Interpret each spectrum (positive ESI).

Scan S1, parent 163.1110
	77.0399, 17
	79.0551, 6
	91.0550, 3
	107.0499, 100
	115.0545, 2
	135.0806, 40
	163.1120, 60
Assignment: Composition C11H15O+; not identified further. Confidence 1.00. Observed at 33 s.
Annotated peaks: 79.0551 C6H7+ | 107.0499 C7H7O+ | 135.0806 C9H11O+ | 163.1120 precursor

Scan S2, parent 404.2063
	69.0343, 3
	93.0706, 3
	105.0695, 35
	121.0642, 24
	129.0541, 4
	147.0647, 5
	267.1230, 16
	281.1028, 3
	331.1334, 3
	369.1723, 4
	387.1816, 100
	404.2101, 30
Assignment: C22H30NO6+; most likely C22H26O6 as [M+NH4]+. No structure assigned. Confidence 0.99. Observed at 39 s.
Candidates for C22H26O6 [M+NH4]+, with the chance of each: 0.47 Cc1ccc(C2OC3COC(c4ccc(C)cc4)OC3C(C(O)CO)O2)cc1 | 0.06 Cc1cccc(C2OC3COC(c4cccc(C)c4)OC3C(C(O)CO)O2)c1 | 0.05 Cc1ccccc1C1OC2COC(c3ccccc3C)OC2C(C(O)CO)O1 | 0.04 Cc1ccc(C2OCC(C3OC(c4ccc(C)cc4)OC3C(O)CO)O2)cc1 | 0.38 none of these
Annotated peaks: 105.0695 C8H9+ | 121.0642 C8H9O+ | 147.0647 C6H11O4+ | 267.1230 C14H19O5+ | 387.1816 C22H27O6+ | 404.2101 precursor

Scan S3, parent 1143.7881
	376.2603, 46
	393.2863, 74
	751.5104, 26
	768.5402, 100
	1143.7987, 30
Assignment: Unassigned. Observed at 43 s.

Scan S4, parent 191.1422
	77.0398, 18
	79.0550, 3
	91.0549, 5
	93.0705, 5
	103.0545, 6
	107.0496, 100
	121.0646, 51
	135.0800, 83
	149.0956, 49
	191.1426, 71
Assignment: Composition C13H19O+; not identified further. Confidence 1.00. Observed at 44 s.
Annotated peaks: 91.0549 C7H7+ | 93.0705 C7H9+ | 103.0545 C8H7+ | 107.0496 C7H7O+ | 121.0646 C8H9O+ | 135.0800 C9H11O+ | 149.0956 C10H13O+ | 191.1426 precursor

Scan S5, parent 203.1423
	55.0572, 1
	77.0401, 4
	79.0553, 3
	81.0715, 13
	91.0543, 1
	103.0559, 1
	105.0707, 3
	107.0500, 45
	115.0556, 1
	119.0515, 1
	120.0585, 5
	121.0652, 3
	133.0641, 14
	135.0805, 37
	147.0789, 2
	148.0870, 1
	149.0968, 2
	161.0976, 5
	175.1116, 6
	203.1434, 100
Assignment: Composition C14H19O+; not identified further. Confidence 1.00. Observed at 49 s.
Annotated peaks: 105.0707 C8H9+ | 107.0500 C7H7O+ | 121.0652 C8H9O+ | 133.0641 C9H9O+ | 135.0805 C9H11O+ | 175.1116 C12H15O+ | 203.1434 precursor

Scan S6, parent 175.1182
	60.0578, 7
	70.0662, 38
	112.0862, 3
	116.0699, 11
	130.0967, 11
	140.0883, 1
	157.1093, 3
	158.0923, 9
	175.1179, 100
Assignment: C6H14N4O2, seen as [M+H]+. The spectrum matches Arginine, N=C(N)NCCCC(N)C(=O)O (MSI level 2). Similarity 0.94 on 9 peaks. Observed at 56 s.
Annotated peaks: 112.0862 C5H10N3+ | 116.0699 C5H10NO2+ (piece *CCCC(N)C(=O)O) | 130.0967 C5H12N3O+ | 158.0923 C6H12N3O2+ | 175.1179 precursor

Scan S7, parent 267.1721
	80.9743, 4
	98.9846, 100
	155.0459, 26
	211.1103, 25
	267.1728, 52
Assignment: Tributyl phosphate, CCCCOP(=O)(OCCCC)OCCCC; C12H27O4P, [M+H]+. No standard was run. Confidence 0.92. Observed at 67 s.
Candidates for C12H27O4P [M+H]+, with the chance of each: 0.92 Tributyl phosphate, CCCCOP(=O)(OCCCC)OCCCC | 0.08 none of these
Annotated peaks: 80.9743 H2O3P+ | 98.9846 H4O4P+ | 155.0459 C4H12O4P+ | 211.1103 C8H20O4P+ (piece *OP(=O)(OCCCC)OCCCC) | 267.1728 precursor

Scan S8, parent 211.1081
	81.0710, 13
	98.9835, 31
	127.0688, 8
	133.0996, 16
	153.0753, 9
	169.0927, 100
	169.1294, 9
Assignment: Not annotated. Observed at 69 s.

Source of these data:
Source: Mus musculus
Run details: treatment: control diet; strain: C57BL/6; material: dorsal root ganglia; time: 16 weeks of age
Study: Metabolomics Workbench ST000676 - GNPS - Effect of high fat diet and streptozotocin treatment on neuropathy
